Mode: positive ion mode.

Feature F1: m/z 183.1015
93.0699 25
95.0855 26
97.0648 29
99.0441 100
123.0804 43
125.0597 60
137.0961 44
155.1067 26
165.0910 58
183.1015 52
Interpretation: The ion is C10H15O3+. Confidence 1.00. Retention time: 195 s.
Peak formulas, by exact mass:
m/z 93.0699 C7H9+
m/z 95.0855 C7H11+
m/z 97.0648 C6H9O+
m/z 99.0441 C5H7O2+
m/z 123.0804 C8H11O+
m/z 125.0597 C7H9O2+
m/z 137.0961 C9H13O+
m/z 155.1067 C9H15O2+
m/z 165.0910 C10H13O2+
m/z 183.1015 C10H15O3+ precursor

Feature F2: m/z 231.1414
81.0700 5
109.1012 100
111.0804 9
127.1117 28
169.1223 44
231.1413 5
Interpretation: The ion is C12H23O2S+. Confidence 0.99. Retention time: 195 s.
Peak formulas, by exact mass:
m/z 81.0700 C6H9+
m/z 109.1012 C8H13+
m/z 111.0804 C7H11O+
m/z 127.1117 C8H15O+
m/z 169.1223 C10H17O2+
m/z 231.1413 C12H23O2S+ precursor

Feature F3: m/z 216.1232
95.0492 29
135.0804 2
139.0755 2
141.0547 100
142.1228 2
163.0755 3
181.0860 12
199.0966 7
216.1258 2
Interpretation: Ion C10H18NO4+, likely [M+NH4]+ of C10H14O4; structure open. Confidence 0.99. Retention time: 196 s.
Peak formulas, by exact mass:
m/z 95.0492 C6H7O+
m/z 141.0547 C7H9O3+
m/z 181.0860 C10H13O3+
m/z 199.0966 C10H15O4+

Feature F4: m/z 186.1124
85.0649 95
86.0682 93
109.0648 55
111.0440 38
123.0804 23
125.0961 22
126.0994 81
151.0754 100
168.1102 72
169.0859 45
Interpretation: Ion C9H16NO3+, likely [M+NH4]+ of C9H12O3; structure open. Confidence 0.97. Retention time: 197 s.
Peak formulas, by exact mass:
m/z 85.0649 C5H9O+
m/z 109.0648 C7H9O+
m/z 111.0440 C6H7O2+
m/z 123.0804 C8H11O+
m/z 125.0961 C8H13O+
m/z 151.0754 C9H11O2+
m/z 169.0859 C9H13O3+

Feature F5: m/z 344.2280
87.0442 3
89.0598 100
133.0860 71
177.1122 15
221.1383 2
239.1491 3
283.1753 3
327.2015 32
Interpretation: heptaethylene glycol, OCCOCCOCCOCCOCCOCCOCCO; C14H30O8, [M+NH4]+. No standard was run. Likely class: Organooxygen compounds. Confidence 0.96. Retention time: 198 s.
Peak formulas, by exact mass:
m/z 89.0598 C4H9O2+ (piece *CCOCCO)
m/z 133.0860 C6H13O3+ (piece *CCOCCOCCO)
m/z 177.1122 C8H17O4+ (piece *CCOCCOCCOCCO)
m/z 327.2015 C14H31O8+
Structure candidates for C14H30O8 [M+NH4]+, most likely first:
heptaethylene glycol, OCCOCCOCCOCCOCCOCCOCCO, p=0.96
other, p=0.04

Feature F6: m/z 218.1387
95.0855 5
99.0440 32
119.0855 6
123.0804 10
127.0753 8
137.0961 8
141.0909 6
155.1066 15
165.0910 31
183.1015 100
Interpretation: Ion C10H20NO4+, likely [M+NH4]+ of C10H16O4; structure open. Confidence 0.99. Retention time: 199 s.
Peak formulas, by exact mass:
m/z 95.0855 C7H11+
m/z 99.0440 C5H7O2+
m/z 119.0855 C9H11+
m/z 123.0804 C8H11O+
m/z 127.0753 C7H11O2+
m/z 137.0961 C9H13O+
m/z 141.0909 C8H13O2+
m/z 155.1066 C9H15O2+
m/z 165.0910 C10H13O2+
m/z 183.1015 C10H15O3+
Structure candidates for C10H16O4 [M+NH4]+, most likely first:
6,9-dioxo-decanoic acid, CC(=O)CCC(=O)CCCCC(=O)O, p=0.22
other, p=0.78

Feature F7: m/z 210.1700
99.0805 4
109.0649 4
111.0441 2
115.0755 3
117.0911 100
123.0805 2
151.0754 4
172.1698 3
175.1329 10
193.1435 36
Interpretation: Ion C9H24NO4+, likely [M+NH4]+ of C9H20O4; structure open. Likely class: Organooxygen compounds. Confidence 0.98. Retention time: 199 s.
Peak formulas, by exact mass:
m/z 109.0649 C7H9O+
m/z 117.0911 C6H13O2+
m/z 175.1329 C9H19O3+
m/z 193.1435 C9H21O4+
Structure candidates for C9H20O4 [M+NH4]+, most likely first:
1-[2-(2-hydroxypropoxy)propoxy]propan-2-ol, CC(O)COCC(C)OCC(C)O, p=0.12
3-[3-(3-hydroxypropoxy)propoxy]propan-1-ol, OCCCOCCCOCCCO, p=0.08
other, p=0.80

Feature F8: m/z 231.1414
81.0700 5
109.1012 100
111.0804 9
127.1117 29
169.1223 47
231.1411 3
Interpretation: The ion is C12H23O2S+. Confidence 0.99. Retention time: 201 s.
Peak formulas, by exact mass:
m/z 81.0700 C6H9+
m/z 109.1012 C8H13+
m/z 111.0804 C7H11O+
m/z 127.1117 C8H15O+
m/z 169.1223 C10H17O2+
m/z 231.1411 C12H23O2S+ precursor

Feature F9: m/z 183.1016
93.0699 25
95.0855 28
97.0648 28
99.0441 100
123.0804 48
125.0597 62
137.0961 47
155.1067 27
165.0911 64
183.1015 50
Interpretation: The ion is C10H15O3+. Confidence 1.00. Retention time: 201 s.
Peak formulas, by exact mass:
m/z 93.0699 C7H9+
m/z 95.0855 C7H11+
m/z 97.0648 C6H9O+
m/z 99.0441 C5H7O2+
m/z 123.0804 C8H11O+
m/z 125.0597 C7H9O2+
m/z 137.0961 C9H13O+
m/z 155.1067 C9H15O2+
m/z 165.0911 C10H13O2+
m/z 183.1015 C10H15O3+ precursor

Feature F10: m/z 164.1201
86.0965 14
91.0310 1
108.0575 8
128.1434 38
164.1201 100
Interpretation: Ion C8H19ClN+, likely [M+H]+ of C8H18ClN; structure open. Likely class: Organonitrogen compounds. Confidence 0.99. Retention time: 202 s.
Peak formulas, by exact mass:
m/z 86.0965 C5H12N+
m/z 108.0575 C4H11ClN+
m/z 128.1434 C8H18N+
m/z 164.1201 C8H19ClN+ precursor
Structure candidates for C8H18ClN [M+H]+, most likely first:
N-butyl-3-chlorobutan-1-amine, CCCCNCCC(C)Cl, p=0.14
N-butyl-2-chlorobutan-1-amine, CCCCNCC(Cl)CC, p=0.04
other, p=0.82

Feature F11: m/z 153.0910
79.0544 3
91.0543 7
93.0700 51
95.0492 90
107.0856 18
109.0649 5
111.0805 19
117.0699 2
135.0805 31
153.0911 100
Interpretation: The ion is C9H13O2+. Confidence 1.00. Retention time: 202 s.
Peak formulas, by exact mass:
m/z 91.0543 C7H7+
m/z 93.0700 C7H9+
m/z 95.0492 C6H7O+
m/z 107.0856 C8H11+
m/z 109.0649 C7H9O+
m/z 111.0805 C7H11O+
m/z 135.0805 C9H11O+
m/z 153.0911 C9H13O2+ precursor

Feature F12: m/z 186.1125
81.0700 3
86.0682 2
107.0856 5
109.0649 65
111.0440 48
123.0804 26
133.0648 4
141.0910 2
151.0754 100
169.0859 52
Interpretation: The ion is C9H16NO3+. Confidence 1.00. Retention time: 203 s.
Peak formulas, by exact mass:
m/z 107.0856 C8H11+
m/z 109.0649 C7H9O+
m/z 111.0440 C6H7O2+
m/z 123.0804 C8H11O+
m/z 133.0648 C9H9O+
m/z 151.0754 C9H11O2+
m/z 169.0859 C9H13O3+

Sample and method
Source given for the study: environmental samples
Mass spectrometer: Q Exactive
Study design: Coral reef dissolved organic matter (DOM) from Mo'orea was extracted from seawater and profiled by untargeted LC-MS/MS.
Material: seawater DOM (PPL extract)
Setting: coral reef, Mo'orea
Method: Q Exactive LC-MS/MS, PPL extract
Project: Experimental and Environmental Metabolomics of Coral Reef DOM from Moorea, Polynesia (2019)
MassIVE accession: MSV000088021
